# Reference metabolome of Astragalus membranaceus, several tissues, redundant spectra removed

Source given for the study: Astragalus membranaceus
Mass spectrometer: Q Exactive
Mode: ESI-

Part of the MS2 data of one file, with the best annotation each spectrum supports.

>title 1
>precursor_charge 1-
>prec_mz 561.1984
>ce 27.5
[59.0138,21] [C2H3O2-] [175.0391,3] [190.0636,10] [C11H10O3-•] [203.0718,2] [222.0529,8] [261.0568,2]
[263.0715,4] [269.0824,8] [C16H13O4-] [279.0668,13] [C17H11O4-] [281.0826,5] [C17H13O4-] [283.0979,4] [293.0823,5] [C18H13O4-]
[294.0906,16] [C18H14O4-•] [296.1051,8] [297.0772,42] [C17H13O5-] [297.1103,3] [308.1053,5] [309.0771,73] [C18H13O5-]
[309.1133,33] [C19H17O4-] [312.1008,67] [C18H16O5-•] [323.0917,4] [324.1008,43] [C19H16O5-•] [327.1242,100] [C19H19O5-] [339.1240,87] [C20H19O5-]
[381.1345,4] [C22H21O6-]
-> Likely formula C28H34O12 ([M-H]-, ion C28H33O12-). Class: 2-arylbenzofuran flavonoids. Estimated probability 0.96.

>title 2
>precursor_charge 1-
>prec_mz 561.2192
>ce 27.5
[57.0345,91] [C3H5O-] [59.0138,100] [C2H3O2-] [71.0138,11] [C3H3O2-] [73.0295,11] [C3H5O2-] [85.0294,9] [C4H5O2-] [89.0243,9] [C3H5O3-]
[99.0451,100] [C5H7O2-] [101.0242,34] [C4H5O3-] [113.0241,9] [C5H5O3-] [119.0348,3] [125.0244,39] [C6H5O3-] [143.0352,4]
[149.0454,7] [C5H9O5-] [151.0404,3] [161.0463,3] [175.0393,2] [357.1313,4] [370.6913,2]
[373.1873,4] [C18H29O8-] [415.1989,3] [517.2294,17] [C24H37O12-] [561.2200,23] [C25H37O14- (precursor)]
-> Composition C25H37O14-; not identified further. Estimated probability 1.00.

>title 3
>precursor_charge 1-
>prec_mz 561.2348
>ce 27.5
[59.0139,6] [C2H3O2-] [71.0138,2] [99.0451,2] [101.0243,3] [134.0374,24] [C8H6O2-•] [149.0607,4] [C9H9O2-]
[153.0917,3] [160.0166,38] [175.0400,94] [C10H7O3-] [191.0716,5] [C11H11O3-] [193.0506,29] [C10H9O4-] [205.1232,4] [C13H17O2-]
[235.0610,8] [C12H11O5-] [561.2346,100] [C29H37O11- (precursor)]
-> Composition C29H37O11-; not identified further. Estimated probability 0.99.

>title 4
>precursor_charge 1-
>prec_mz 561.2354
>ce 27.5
[57.0346,9] [C3H5O-] [59.0138,43] [C2H3O2-] [71.0138,31] [C3H3O2-] [73.0293,9] [C3H5O2-] [74.0247,15] [83.0138,5] [C4H3O2-]
[85.0295,14] [C4H5O2-] [89.0243,16] [C3H5O3-] [99.0086,3] [99.0452,5] [C5H7O2-] [101.0245,23] [C4H5O3-] [111.0812,5] [C7H11O-]
[113.0242,16] [C5H5O3-] [116.0503,5] [125.0240,3] [132.0453,7] [134.0373,37] [C8H6O2-•] [149.0607,19] [C9H9O2-]
[160.0166,30] [175.0401,86] [C10H7O3-] [176.0478,16] [C10H8O3-•] [178.0270,8] [191.0714,48] [C11H11O3-] [193.0506,100] [C10H9O4-]
[203.0833,13] [207.0660,8] [C11H11O4-] [212.0928,5] [217.0505,5] [C12H9O4-] [220.0379,4] [235.0612,74] [C12H11O5-]
[265.0719,40] [C13H13O6-] [284.0324,6] [295.0826,60] [C14H15O7-] [355.1037,42] [C16H19O9-] [399.2402,5] [561.2326,53] [C29H37O11- (precursor)]
-> Likely formula C29H38O11 ([M-H]-, ion C29H37O11-). Estimated probability 0.96.

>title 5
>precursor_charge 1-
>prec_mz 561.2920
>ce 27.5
[57.0345,90] [C3H5O-] [59.0139,100] [C2H3O2-] [71.0138,27] [C3H3O2-] [73.0294,4] [C3H5O2-] [85.0294,5] [C4H5O2-] [87.0086,2]
[89.0244,31] [C3H5O3-] [93.0348,4] [C6H5O-] [99.0451,92] [C5H7O2-] [101.0244,41] [C4H5O3-] [113.0245,24] [C5H5O3-] [119.0353,8] [C4H7O4-]
[125.0243,43] [C6H5O3-] [134.0377,12] [C8H6O2-•] [137.0245,10] [C7H5O3-] [143.0352,5] [C6H7O4-] [160.0168,19] [175.0400,48] [C10H7O3-]
[183.9809,2] [193.0508,17] [C10H9O4-] [272.7373,2] [296.9748,2] [399.2423,16] [399.2864,2]
[417.2501,75] [C21H37O8-] [449.2846,2] [459.2599,29] [C23H39O9-] [501.3103,8] [502.7363,2]
-> Composition C27H45O12-; not identified further. Estimated probability 1.00.

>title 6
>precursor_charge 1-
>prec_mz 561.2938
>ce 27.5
[57.0345,8] [C3H5O-] [59.0138,19] [C2H3O2-] [71.0139,6] [C3H3O2-] [89.0244,8] [C3H5O3-] [99.0452,7] [C5H7O2-] [101.0246,9] [C4H5O3-]
[113.0244,3] [125.0245,2] [163.1131,2] [197.1181,7] [C11H17O3-] [209.1184,100] [C12H17O3-] [227.1294,7] [C12H19O4-]
[253.0926,9] [C9H17O8-] [307.1920,13] [C18H27O4-] [325.2028,10] [C18H29O5-] [417.2491,4] [C21H37O8-] [445.2079,5] [C21H33O10-] [459.2600,2]
[543.2824,15] [C27H43O11-] [561.2905,7] [C27H45O12- (precursor)]
-> Likely formula C27H46O12 ([M-H]-, ion C27H45O12-). Estimated probability 0.94.

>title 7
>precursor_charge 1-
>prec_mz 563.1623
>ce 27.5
[57.0346,39] [C3H5O-] [59.0137,11] [C2H3O2-] [71.0138,23] [C3H3O2-] [73.0295,7] [C3H5O2-] [85.0297,7] [C4H5O2-] [96.9598,10]
[97.0293,6] [C5H5O2-] [99.0090,39] [C4H3O3-] [99.0449,7] [C5H7O2-] [101.0244,39] [C4H5O3-] [113.0247,12] [C5H5O3-] [125.0244,76] [C6H5O3-]
[134.0381,6] [149.0601,6] [C9H9O2-] [161.0455,11] [C6H9O5-] [170.1481,5] [177.2292,6] [178.0269,7]
[189.9624,5] [193.0504,100] [C10H9O4-] [271.9046,5] [281.0666,27] [C13H13O7-] [366.9526,6] [419.1201,70] [C17H23O12-]
[461.1291,29] [563.1627,81] [C23H31O16- (precursor)]
-> Likely formula C23H32O16 ([M-H]-, ion C23H31O16-). Estimated probability 0.91.

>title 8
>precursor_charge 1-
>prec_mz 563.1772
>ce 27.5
[57.0345,84] [C3H5O-] [59.0138,100] [C2H3O2-] [71.0138,7] [C3H3O2-] [73.0293,3] [99.0451,92] [C5H7O2-] [101.0242,24] [C4H5O3-]
[113.0245,6] [C5H5O3-] [125.0243,44] [C6H5O3-] [127.0764,2] [143.0345,5] [C6H7O4-] [161.0461,2] [313.2381,2]
[419.1416,5] [431.2686,2] [473.3249,3] [503.3231,2] [519.1870,5] [C26H31O11-] [563.1837,3] [C27H31O13- (precursor)]
-> Composition C27H31O13-; not identified further. Estimated probability 0.95.

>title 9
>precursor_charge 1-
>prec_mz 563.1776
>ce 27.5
[57.0345,93] [C3H5O-] [59.0138,100] [C2H3O2-] [99.0451,100] [C5H7O2-] [101.0245,19] [C4H5O3-] [113.0242,2] [125.0243,42] [C6H5O3-]
[143.0356,3] [161.0453,3] [519.1882,6] [C26H31O11-]
-> Composition C27H31O13-; not identified further. Estimated probability 0.95.

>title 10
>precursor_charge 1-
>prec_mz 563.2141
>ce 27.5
[136.0531,3] [150.0320,3] [159.0448,3] [160.0529,17] [C10H8O2-•] [161.0603,3] [163.0403,3]
[164.0482,5] [175.0764,35] [C11H11O2-] [177.0557,6] [C10H9O3-] [178.0635,20] [C10H10O3-•] [192.0793,13] [C11H12O3-•] [193.0870,4] [C11H13O3-]
[329.1398,100] [C19H21O5-] [359.1503,16] [C20H23O6-]
-> Likely formula C28H36O12 ([M-H]-, ion C28H35O12-). Class: Lignan glycosides. Estimated probability 0.97.
Ranked candidates for C28H36O12 [M-H]-: COc1cc(CC2COC(c3ccc(OC4OC(COC(C)=O)C(O)C(O)C4O)c(OC)c3)C2CO)ccc1O 0.19 | other 0.81

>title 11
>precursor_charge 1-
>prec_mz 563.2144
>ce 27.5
[59.0138,7] [C2H3O2-] [136.0529,3] [150.0326,5] [160.0530,19] [C10H8O2-•] [163.0403,5] [C9H7O3-] [164.0477,6]
[173.0603,3] [175.0764,38] [C11H11O2-] [177.0554,9] [C10H9O3-] [178.0637,17] [C10H10O3-•] [192.0797,8] [193.0870,7] [C11H13O3-]
[299.1291,6] [C18H19O4-] [329.1397,100] [C19H21O5-] [359.1506,10] [C20H23O6-] [401.1633,5] [473.1806,13] [503.1949,3]
-> Likely formula C28H36O12 ([M-H]-, ion C28H35O12-). Class: Lignan glycosides. Estimated probability 0.96.
Ranked candidates for C28H36O12 [M-H]-: COc1cc(CC2COC(c3ccc(OC4OC(COC(C)=O)C(O)C(O)C4O)c(OC)c3)C2CO)ccc1O 0.19 | other 0.81

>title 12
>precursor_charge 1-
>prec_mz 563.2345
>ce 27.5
[57.0345,17] [C3H5O-] [59.0138,23] [C2H3O2-] [71.0138,7] [C3H3O2-] [72.9929,1] [73.0294,15] [C3H5O2-] [75.0087,7] [C2H3O3-]
[85.0295,21] [C4H5O2-] [87.0087,1] [89.0242,4] [C3H5O3-] [95.0136,1] [99.0087,5] [C4H3O3-] [99.0451,15] [C5H7O2-]
[101.0245,7] [C4H5O3-] [103.0036,1] [103.0401,10] [C4H7O3-] [113.0244,13] [C5H5O3-] [117.0189,1] [125.0245,7] [C6H5O3-]
[134.0371,2] [137.0245,4] [C7H5O3-] [143.0354,1] [160.0165,7] [165.1287,8] [C11H17O-] [175.0399,18] [C10H7O3-]
[183.1389,47] [C11H19O2-] [193.0507,3] [C10H9O4-] [227.1291,3] [C12H19O4-] [249.0634,2] [419.1421,2] [C14H27O14-] [419.2674,1]
[461.2780,1] [563.2367,100] [C25H39O14- (precursor)]
-> Likely formula C25H40O14 ([M-H]-, ion C25H39O14-). Estimated probability 0.99.

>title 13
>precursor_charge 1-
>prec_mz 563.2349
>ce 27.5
[59.0138,29] [C2H3O2-] [71.0138,14] [C3H3O2-] [72.9932,1] [73.0294,1] [85.0296,2] [C4H5O2-] [89.0244,20] [C3H5O3-]
[95.0137,2] [C5H3O2-] [96.1044,1] [96.9600,1] [99.0451,15] [C5H7O2-] [101.0244,11] [C4H5O3-] [113.0244,7] [C5H5O3-]
[119.0348,5] [C4H7O4-] [119.1547,1] [125.0244,1] [128.8660,1] [160.0168,1] [175.0405,3] [C10H7O3-]
[189.1290,6] [C13H17O-] [207.1390,27] [C13H19O2-] [233.1190,1] [251.1290,25] [C14H19O4-] [297.3354,1] [431.1923,16] [C20H31O10-]
[503.1929,1] [563.2354,100] [C25H39O14- (precursor)]
-> Likely formula C25H40O14 ([M-H]-, ion C25H39O14-). Estimated probability 0.98.

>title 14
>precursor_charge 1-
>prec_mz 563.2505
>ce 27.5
[59.0139,12] [C2H3O2-] [71.0137,4] [C3H3O2-] [89.0243,4] [99.0451,2] [101.0242,2] [113.0244,3]
[134.0374,14] [C8H6O2-•] [149.0609,7] [C9H9O2-] [160.0165,37] [175.0400,94] [C10H7O3-] [176.0478,4] [178.0269,2]
[191.0712,18] [C11H11O3-] [193.0507,35] [C10H9O4-] [207.0662,3] [235.0613,29] [C12H11O5-] [265.0716,5] [C13H13O6-] [295.0822,11] [C14H15O7-]
[299.0193,4] [314.0453,3] [519.1149,5] [563.2496,100] [C29H39O11- (precursor)]
-> Composition C29H39O11-; not identified further. Estimated probability 0.98.

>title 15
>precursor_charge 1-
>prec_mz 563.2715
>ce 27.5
[57.0345,100] [C3H5O-] [59.0138,81] [C2H3O2-] [61.9884,3] [99.0451,93] [C5H7O2-] [101.0244,22] [C4H5O3-] [125.0243,34] [C6H5O3-]
[143.0349,5] [C6H7O4-] [461.3123,2] [519.2814,8] [C25H43O11-]
-> Likely formula C26H44O13 ([M-H]-, ion C26H43O13-). Estimated probability 0.93.

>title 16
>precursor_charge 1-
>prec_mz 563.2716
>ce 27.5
[57.0345,91] [C3H5O-] [59.0138,86] [C2H3O2-] [71.0138,4] [99.0451,100] [C5H7O2-] [101.0244,21] [C4H5O3-] [113.0244,4] [C5H5O3-]
[125.0244,41] [C6H5O3-] [143.0350,5] [C6H7O4-] [419.3049,2] [461.3103,4] [519.2832,7] [C25H43O11-]
-> Likely formula C26H44O13 ([M-H]-, ion C26H43O13-). Estimated probability 0.93.

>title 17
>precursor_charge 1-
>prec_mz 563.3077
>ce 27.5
[59.0138,4] [83.0503,3] [89.0242,4] [101.0246,4] [C4H5O3-] [129.0919,5] [C7H13O2-] [141.0924,3]
[163.1128,3] [185.1184,14] [C10H17O3-] [197.1185,12] [C11H17O3-] [209.1184,100] [C12H17O3-] [227.1290,7] [C12H19O4-] [253.0928,13] [C9H17O8-]
[291.1971,4] [C18H27O3-] [309.2078,9] [C18H29O4-] [327.2177,18] [C18H31O5-] [445.2108,6] [563.3109,4] [C27H47O12- (precursor)]
-> Composition C27H47O12-; not identified further. Estimated probability 0.99.

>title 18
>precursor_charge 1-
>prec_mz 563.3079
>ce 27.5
[59.0137,6] [C2H3O2-] [71.0138,2] [83.0501,2] [89.0243,5] [C3H5O3-] [101.0243,6] [C4H5O3-] [129.0924,7] [C7H13O2-]
[185.1185,15] [C10H17O3-] [197.1183,13] [C11H17O3-] [209.1185,100] [C12H17O3-] [227.1290,6] [C12H19O4-] [253.0929,16] [C9H17O8-] [291.1972,5] [C18H27O3-]
[309.2081,9] [C18H29O4-] [327.2179,22] [C18H31O5-] [445.2105,5] [563.3051,6] [C27H47O12- (precursor)]
-> Likely formula C27H48O12 ([M-H]-, ion C27H47O12-). Estimated probability 0.96.
